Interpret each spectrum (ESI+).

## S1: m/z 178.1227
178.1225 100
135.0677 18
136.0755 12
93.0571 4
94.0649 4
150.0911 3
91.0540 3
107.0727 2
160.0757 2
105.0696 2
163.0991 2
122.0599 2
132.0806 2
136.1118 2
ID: Ion formula C11H16NO+; adduct and structure open. RT = 382 s.
Peaks:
- 91.0540 C7H7+ (C4H9NO lost)
- 93.0571 C6H7N+•
- 94.0649 C6H8N+ (C5H8O lost)
- 105.0696 C8H9+ (C3H7NO lost)
- 107.0727 C7H9N+•
- 122.0599 C7H8NO+ (C4H8 lost)
- 132.0806 C9H10N+ (C2H6O lost)
- 135.0677 C8H9NO+•
- 136.0755 C8H10NO+ (C3H6 lost)
- 136.1118 C9H14N+ (C2H2O lost)
- 150.0911 C9H12NO+ (C2H4 lost)
- 178.1225 C11H16NO+ precursor

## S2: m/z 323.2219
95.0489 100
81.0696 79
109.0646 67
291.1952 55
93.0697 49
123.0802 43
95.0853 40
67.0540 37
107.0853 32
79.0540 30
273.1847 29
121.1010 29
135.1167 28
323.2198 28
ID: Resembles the [M+H-H2O]+ spectrum of FA 18:3;O2 (m/z 293.2111); the precursor differs by +CH2O. That gives C19H31O4+. The scaffold is a hypothesis. RT = 383 s.
Peaks:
- 67.0540 C5H7+
- 79.0540 C6H7+
- 81.0696 C6H9+
- 93.0697 C7H9+
- 95.0489 C6H7O+
- 95.0853 C7H11+
- 107.0853 C8H11+
- 109.0646 C7H9O+
- 121.1010 C9H13+
- 123.0802 C8H11O+
- 135.1167 C10H15+
- 323.2198 C19H31O4+ precursor

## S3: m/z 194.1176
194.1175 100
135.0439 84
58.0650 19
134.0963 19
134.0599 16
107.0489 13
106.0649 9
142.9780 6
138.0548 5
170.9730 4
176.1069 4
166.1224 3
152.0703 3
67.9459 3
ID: Ion formula C11H16NO2+; adduct and structure open. RT = 392 s.
Peaks:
- 58.0650 C3H8N+
- 106.0649 C7H8N+ (C4H8O2 lost)
- 107.0489 C7H7O+ (C4H9NO lost)
- 134.0599 C8H8NO+ (C3H8O lost)
- 134.0963 C9H12N+ (C2H4O2 lost)
- 135.0439 C8H7O2+ (C3H9N lost)
- 138.0548 C7H8NO2+ (C4H8 lost)
- 176.1069 C11H14NO+ (H2O lost)
- 194.1175 C11H16NO2+ precursor

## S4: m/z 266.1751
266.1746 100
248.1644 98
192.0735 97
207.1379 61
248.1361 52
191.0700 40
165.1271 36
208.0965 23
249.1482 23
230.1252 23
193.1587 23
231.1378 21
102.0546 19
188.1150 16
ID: Ion formula C15H24NO3+; adduct and structure open. RT = 393 s.
Peaks:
- 165.1271 C11H17O+
- 193.1587 C13H21O+ (C2H3NO2 lost)
- 207.1379 C13H19O2+ (C2H5NO lost)
- 208.0965 C11H14NO3+ (C4H10 lost)
- 231.1378 C15H19O2+ (H2O + NH3 lost)
- 248.1644 C15H22NO2+ (H2O lost)
- 249.1482 C15H21O3+ (NH3 lost)
- 266.1746 C15H24NO3+ precursor

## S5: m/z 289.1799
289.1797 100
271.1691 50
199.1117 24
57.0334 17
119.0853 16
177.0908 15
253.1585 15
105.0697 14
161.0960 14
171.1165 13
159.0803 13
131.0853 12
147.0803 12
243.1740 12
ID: Ion formula C18H25O3+; adduct and structure open. RT = 388 s.
Peaks:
- 57.0334 C3H5O+
- 105.0697 C8H9+
- 119.0853 C9H11+
- 131.0853 C10H11+
- 147.0803 C10H11O+
- 159.0803 C11H11O+
- 161.0960 C11H13O+
- 171.1165 C13H15+
- 177.0908 C11H13O2+
- 199.1117 C14H15O+ (C4H10O2 lost)
- 243.1740 C17H23O+ (CH2O2 lost)
- 253.1585 C18H21O+ (2 H2O lost)
- 271.1691 C18H23O2+ (H2O lost)
- 289.1797 C18H25O3+ precursor

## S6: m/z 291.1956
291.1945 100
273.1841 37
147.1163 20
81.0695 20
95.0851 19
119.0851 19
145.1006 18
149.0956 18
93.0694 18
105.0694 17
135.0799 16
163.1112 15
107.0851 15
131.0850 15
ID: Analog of 8-[3-oxo-2-[(E)-pent-2-enyl]cyclopenten-1-yl]octanoic acid (CCC=CCC1=C(CCCCCCCC(=O)O)CCC1=O); mass difference -2.0157, -H2. Formula C18H26O3, [M+H]+. Most simply two fewer hydrogens (one more ring or double bond), position undetermined. The scaffold is a hypothesis. Possibly an in-source product of S2. RT = 384 s.
Peaks:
- 81.0695 C6H9+
- 93.0694 C7H9+
- 95.0851 C7H11+
- 105.0694 C8H9+
- 107.0851 C8H11+
- 119.0851 C9H11+
- 131.0850 C10H11+
- 135.0799 C9H11O+
- 145.1006 C11H13+
- 147.1163 C11H15+
- 149.0956 C10H13O+
- 163.1112 C11H15O+
- 273.1841 C18H25O2+ (H2O lost)
- 291.1945 C18H27O3+ precursor

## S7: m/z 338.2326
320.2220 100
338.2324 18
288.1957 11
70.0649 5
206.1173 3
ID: C19H32NO4+; most likely C19H31NO4 as [M+H]+. No structure assigned. RT = 381 s.
Chance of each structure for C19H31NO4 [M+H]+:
- CCCCCC(O)C=Cc1ocnc1CCCCCCC(=O)OC 0.48
- COC1CCC2CC3N(C)CCC4(C(C)C(=O)CCC34O)C2C1O 0.03
- something else 0.49
Peaks:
- 70.0649 C4H8N+
- 288.1957 C18H26NO2+ (CH6O2 lost)
- 320.2220 C19H30NO3+ (H2O lost)
- 338.2324 C19H32NO4+ precursor

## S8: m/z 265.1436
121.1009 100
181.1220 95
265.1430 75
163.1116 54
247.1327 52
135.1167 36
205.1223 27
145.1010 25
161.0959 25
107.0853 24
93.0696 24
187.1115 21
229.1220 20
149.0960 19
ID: Ion formula C15H21O4+; adduct and structure open. RT = 384 s.
Peaks:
- 93.0696 C7H9+
- 107.0853 C8H11+
- 121.1009 C9H13+
- 135.1167 C10H15+
- 145.1010 C11H13+
- 149.0960 C10H13O+
- 161.0959 C11H13O+
- 163.1116 C11H15O+
- 181.1220 C11H17O2+ (C4H4O2 lost)
- 187.1115 C13H15O+ (C2H6O3 lost)
- 205.1223 C13H17O2+ (C2H4O2 lost)
- 229.1220 C15H17O2+ (2 H2O lost)
- 247.1327 C15H19O3+ (H2O lost)
- 265.1430 C15H21O4+ precursor

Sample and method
Acquired on: Orbitrap Fusion Lumos
Method: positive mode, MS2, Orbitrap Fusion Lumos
Material: algal extract
Project: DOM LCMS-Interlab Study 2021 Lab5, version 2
